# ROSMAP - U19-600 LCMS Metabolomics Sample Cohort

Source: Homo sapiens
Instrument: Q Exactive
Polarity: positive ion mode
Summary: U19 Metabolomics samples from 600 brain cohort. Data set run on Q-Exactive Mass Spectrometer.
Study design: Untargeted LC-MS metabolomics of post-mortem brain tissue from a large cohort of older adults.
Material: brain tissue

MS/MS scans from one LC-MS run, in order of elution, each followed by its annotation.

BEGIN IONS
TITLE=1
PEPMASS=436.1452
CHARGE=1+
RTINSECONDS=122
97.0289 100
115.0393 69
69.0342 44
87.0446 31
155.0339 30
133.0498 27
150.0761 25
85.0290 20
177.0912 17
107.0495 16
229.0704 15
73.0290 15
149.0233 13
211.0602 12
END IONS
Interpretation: Composition C17H26NO12+; not identified further. (p = 0.99).
Assigned peaks: 229.0704 C10H13O6+; 211.0602 C10H11O5+; 177.0912 C11H13O2+; 155.0339 C7H7O4+; 150.0761 C5H12NO4+; 149.0233 C8H5O3+; 133.0498 C5H9O4+; 115.0393 C5H7O3+; 107.0495 C7H7O+; 97.0289 C5H5O2+; 87.0446 C4H7O2+; 85.0290 C4H5O2+; 73.0290 C3H5O2+; 69.0342 C4H5O+

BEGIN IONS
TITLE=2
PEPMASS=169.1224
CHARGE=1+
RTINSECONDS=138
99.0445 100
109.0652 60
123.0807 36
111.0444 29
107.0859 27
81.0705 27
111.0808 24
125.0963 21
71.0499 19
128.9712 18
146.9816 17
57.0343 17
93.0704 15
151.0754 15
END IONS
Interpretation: Ion C10H17O2+, likely [M+H]+ of C10H16O2; structure open. (p = 0.92).
Assigned peaks: 125.0963 C8H13O+ (C2H4O lost); 123.0807 C8H11O+ (C2H6O lost); 111.0808 C7H11O+ (C3H6O lost); 111.0444 C6H7O2+ (C4H10 lost); 109.0652 C7H9O+ (C3H8O lost); 107.0859 C8H11+ (C2H6O2 lost); 99.0445 C5H7O2+ (C5H10 lost); 93.0704 C7H9+ (C3H8O2 lost); 81.0705 C6H9+ (C4H8O2 lost); 71.0499 C4H7O+ (C6H10O lost); 57.0343 C3H5O+

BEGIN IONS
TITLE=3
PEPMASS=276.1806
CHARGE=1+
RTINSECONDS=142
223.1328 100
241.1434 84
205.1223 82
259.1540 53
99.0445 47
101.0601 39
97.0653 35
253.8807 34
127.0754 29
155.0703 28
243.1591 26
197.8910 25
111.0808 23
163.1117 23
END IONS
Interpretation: Ion C13H26NO5+, likely [M+NH4]+ of C13H22O5; structure open. (p = 0.95).
Assigned peaks: 259.1540 C13H23O5+ (NH3 lost); 241.1434 C13H21O4+ (H2O + NH3 lost); 223.1328 C13H19O3+ (2 H2O + NH3 lost); 205.1223 C13H17O2+ (H9NO3 lost); 163.1117 C11H15O+; 127.0754 C7H11O2+; 111.0808 C7H11O+; 101.0601 C5H9O2+; 99.0445 C5H7O2+; 97.0653 C6H9O+

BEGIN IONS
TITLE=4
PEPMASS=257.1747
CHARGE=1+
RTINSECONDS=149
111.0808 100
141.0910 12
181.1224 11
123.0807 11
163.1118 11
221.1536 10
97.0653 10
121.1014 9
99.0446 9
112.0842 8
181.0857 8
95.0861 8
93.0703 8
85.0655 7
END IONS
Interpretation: Composition C14H25O4+; not identified further. (p = 0.99).
Assigned peaks: 221.1536 C14H21O2+ (2 H2O lost); 181.1224 C11H17O2+ (C3H8O2 lost); 163.1118 C11H15O+ (C3H10O3 lost); 141.0910 C8H13O2+; 123.0807 C8H11O+; 121.1014 C9H13+; 111.0808 C7H11O+; 99.0446 C5H7O2+; 97.0653 C6H9O+; 95.0861 C7H11+; 93.0703 C7H9+; 85.0655 C5H9O+

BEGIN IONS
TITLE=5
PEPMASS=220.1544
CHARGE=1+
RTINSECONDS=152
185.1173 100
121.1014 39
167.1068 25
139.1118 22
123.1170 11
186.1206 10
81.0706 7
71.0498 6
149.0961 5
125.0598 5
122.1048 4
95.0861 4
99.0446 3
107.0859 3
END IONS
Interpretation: Ion C10H22NO4+, likely [M+NH4]+ of C10H18O4; structure open. (p = 0.96).
Assigned peaks: 185.1173 C10H17O3+ (H2O + NH3 lost); 167.1068 C10H15O2+ (2 H2O + NH3 lost); 149.0961 C10H13O+ (H9NO3 lost); 139.1118 C9H15O+ (CH7NO3 lost); 125.0598 C7H9O2+ (C3H13NO2 lost); 123.1170 C9H15+ (CH7NO4 lost); 121.1014 C9H13+ (CH9NO4 lost); 81.0706 C6H9+; 71.0498 C4H7O+

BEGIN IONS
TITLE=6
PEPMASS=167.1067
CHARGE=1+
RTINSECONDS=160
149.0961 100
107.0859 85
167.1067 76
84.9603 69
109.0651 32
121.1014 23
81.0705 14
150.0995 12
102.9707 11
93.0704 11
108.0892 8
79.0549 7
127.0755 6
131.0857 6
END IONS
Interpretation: Composition C10H15O2+; not identified further. May be an in-source fragment. (p = 1.00).
Assigned peaks: 167.1067 C10H15O2+ (precursor); 149.0961 C10H13O+ (H2O lost); 131.0857 C10H11+ (2 H2O lost); 127.0755 C7H11O2+ (C3H4 lost); 121.1014 C9H13+ (CH2O2 lost); 109.0651 C7H9O+ (C3H6O lost); 107.0859 C8H11+ (C2H4O2 lost); 93.0704 C7H9+ (C3H6O2 lost); 81.0705 C6H9+ (C4H6O2 lost); 79.0549 C6H7+ (C4H8O2 lost)

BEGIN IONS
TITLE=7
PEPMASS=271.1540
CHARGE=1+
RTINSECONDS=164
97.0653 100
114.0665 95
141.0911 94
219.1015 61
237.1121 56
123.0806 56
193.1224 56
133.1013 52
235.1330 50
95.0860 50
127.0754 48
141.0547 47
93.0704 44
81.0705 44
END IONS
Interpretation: Composition C14H23O5+; not identified further. (p = 0.91).
Assigned peaks: 237.1121 C13H17O4+ (CH6O lost); 235.1330 C14H19O3+ (2 H2O lost); 219.1015 C13H15O3+ (CH8O2 lost); 193.1224 C12H17O2+ (C2H6O3 lost); 141.0911 C8H13O2+; 141.0547 C7H9O3+; 133.1013 C10H13+; 127.0754 C7H11O2+; 123.0806 C8H11O+; 97.0653 C6H9O+; 95.0860 C7H11+; 93.0704 C7H9+; 81.0705 C6H9+

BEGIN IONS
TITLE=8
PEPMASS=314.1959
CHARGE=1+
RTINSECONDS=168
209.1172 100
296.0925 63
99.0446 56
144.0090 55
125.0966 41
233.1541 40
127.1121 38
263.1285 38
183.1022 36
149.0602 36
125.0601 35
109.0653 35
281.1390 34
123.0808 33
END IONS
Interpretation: Composition C16H28NO5+; not identified further. Another ion of the same compound would help confirm this. (p = 0.91).
Assigned peaks: 233.1541 C15H21O2+ (CH7NO3 lost); 209.1172 C12H17O3+; 183.1022 C10H15O3+; 149.0602 C9H9O2+; 127.1121 C8H15O+; 125.0966 C8H13O+; 125.0601 C7H9O2+; 123.0808 C8H11O+; 109.0653 C7H9O+; 99.0446 C5H7O2+

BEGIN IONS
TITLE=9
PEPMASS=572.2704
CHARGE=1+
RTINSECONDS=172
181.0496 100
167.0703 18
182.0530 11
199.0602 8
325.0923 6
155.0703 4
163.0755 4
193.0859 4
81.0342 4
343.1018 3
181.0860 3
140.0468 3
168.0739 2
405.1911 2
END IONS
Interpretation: Ion C27H42NO12+, likely [M+NH4]+ of C27H38O12; structure open. (p = 0.99).
Assigned peaks: 325.0923 C15H17O8+; 199.0602 C9H11O5+; 181.0496 C9H9O4+; 167.0703 C9H11O3+; 155.0703 C8H11O3+

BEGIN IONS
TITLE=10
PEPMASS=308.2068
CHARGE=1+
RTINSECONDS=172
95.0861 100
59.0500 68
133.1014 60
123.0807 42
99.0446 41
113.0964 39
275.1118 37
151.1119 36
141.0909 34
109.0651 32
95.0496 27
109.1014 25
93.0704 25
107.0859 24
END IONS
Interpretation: Ion C14H30NO6+, likely [M+NH4]+ of C14H26O6; structure open. (p = 0.90).
Assigned peaks: 151.1119 C10H15O+; 141.0909 C8H13O2+; 133.1014 C10H13+; 123.0807 C8H11O+; 113.0964 C7H13O+; 109.1014 C8H13+; 109.0651 C7H9O+; 107.0859 C8H11+; 99.0446 C5H7O2+; 95.0861 C7H11+; 95.0496 C6H7O+; 93.0704 C7H9+; 59.0500 C3H7O+

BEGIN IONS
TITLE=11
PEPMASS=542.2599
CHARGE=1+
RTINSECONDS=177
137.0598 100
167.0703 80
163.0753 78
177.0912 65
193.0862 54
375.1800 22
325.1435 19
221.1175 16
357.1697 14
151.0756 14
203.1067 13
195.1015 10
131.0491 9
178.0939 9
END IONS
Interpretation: Ion C26H40NO11+, likely [M+NH4]+ of C26H36O11; structure open. (p = 0.94).
Assigned peaks: 221.1175 C13H17O3+; 203.1067 C13H15O2+; 195.1015 C11H15O3+; 193.0862 C11H13O3+; 177.0912 C11H13O2+; 167.0703 C9H11O3+; 163.0753 C10H11O2+; 151.0756 C9H11O2+; 137.0598 C8H9O2+; 131.0491 C9H7O+

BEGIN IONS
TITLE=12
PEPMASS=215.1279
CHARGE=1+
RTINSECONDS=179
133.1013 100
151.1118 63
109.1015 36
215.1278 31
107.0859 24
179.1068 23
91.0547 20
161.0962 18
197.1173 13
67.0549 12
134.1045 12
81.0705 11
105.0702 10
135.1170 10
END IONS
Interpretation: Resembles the [M+H]+ spectrum of Dodecanedioic acid (O=C(O)CCCCCCCCCCC(=O)O, m/z 231.1591); the precursor differs by -CH4. So [M+H]+ of C11H18O4. The formula is firmer than the structure.
Assigned peaks: 215.1278 C11H19O4+ (precursor); 197.1173 C11H17O3+ (H2O lost); 179.1068 C11H15O2+ (2 H2O lost); 161.0962 C11H13O+ (3 H2O lost); 151.1118 C10H15O+ (CH2O2 + H2O lost); 135.1170 C10H15+ (CH4O4 lost); 133.1013 C10H13+ (CH6O4 lost); 109.1015 C8H13+; 107.0859 C8H11+; 105.0702 C8H9+; 91.0547 C7H7+; 81.0705 C6H9+; 67.0549 C5H7+
